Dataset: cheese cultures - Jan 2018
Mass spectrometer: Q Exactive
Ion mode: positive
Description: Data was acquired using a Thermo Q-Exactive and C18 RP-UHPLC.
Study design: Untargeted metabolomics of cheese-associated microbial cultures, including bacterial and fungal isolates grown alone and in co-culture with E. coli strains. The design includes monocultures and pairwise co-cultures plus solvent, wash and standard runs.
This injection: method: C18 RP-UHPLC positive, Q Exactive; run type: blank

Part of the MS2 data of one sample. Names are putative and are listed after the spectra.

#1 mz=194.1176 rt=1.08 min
194.1175;100% C11H16NO2+ (precursor), 135.0440;49% C8H7O2+, 58.0656;15% C3H8N+, 176.9717;13%, 170.9731;11%, 128.9504;7%, 138.0660;7%, 141.9703;7%, 111.9681;7%, 129.9792;5%, 146.9612;5%, 71.9521;4%, 136.0474;3%, 130.9888;3%, 70.9580;3%, 112.9665;3%, 107.0489;1%, 148.9770;1%
#2 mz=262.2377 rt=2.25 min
262.2374;100% C14H32NO3+ (precursor), 214.2165;42% C13H28NO+, 90.9767;19%, 74.0602;8% C3H8NO+, 58.0655;4% C3H8N+, 88.0756;4% C4H10NO+, 237.9093;3%, 122.0809;3% C4H12NO3+, 118.0863;2% C5H12NO2+, 56.0499;2% C3H6N+, 215.2219;2%, 190.8543;2%
#3 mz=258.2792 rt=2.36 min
258.2785;100% C16H36NO+ (precursor), 58.0656;20% C3H8N+, 57.0703;5% C4H9+, 125.9323;4%, 221.2552;3%, 137.1260;3%, 56.9451;3%
#4 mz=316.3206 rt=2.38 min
316.3201;100% C19H42NO2+ (precursor), 106.0861;17%, 88.0757;11%, 270.9055;4%, 298.3088;3% C19H40NO+, 116.0701;3%, 252.8967;3%, 70.0653;3%, 92.9192;2%
#5 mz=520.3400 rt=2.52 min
184.0734;100% C5H15NO4P+, 104.1070;72% C5H14NO+, 86.0966;16% C5H12N+, 520.3434;6% C26H51NO7P+ (precursor), 124.9995;5% C2H6O4P+, 262.1851;4%, 219.9448;4%, 308.8124;4%, 68.0328;4%

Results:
1 (194.1176): Ion formula C11H16NO2+; adduct and structure open.
Possible structures (probability): 4-[2-(methylamino)propyl]benzoic acid, CNC(C)Cc1ccc(C(=O)O)cc1 as [M+H]+ (0.06) | 3,4-Methylenedioxy-N-methylamphetamine (MDMA), CNC(C)Cc1ccc2c(c1)OCO2 as [M+H]+ (0.06) | (4-carboxyphenyl)methyl-trimethylazanium, C[N+](C)(C)Cc1ccc(C(=O)O)cc1 as [M]+ (0.05) | none of these (0.83)
2 (262.2377): Ion formula C14H32NO3+; adduct and structure open. Likely class: Organonitrogen compounds.
Possible structures for C14H32NO3 [M]+ (probability): CCCCCCCCCC[N+](O)(CCO)CCO (in silico) (0.15) | none of these (0.85)
3 (258.2792): Ion formula C16H36NO+; adduct and structure open.
4 (316.3206): Ion formula C19H42NO2+; adduct and structure open.
5 (520.3400): Lipid: LPC 18:2 (C26H50NO7P, [M+H]+). Double-bond position and branching are not determined.
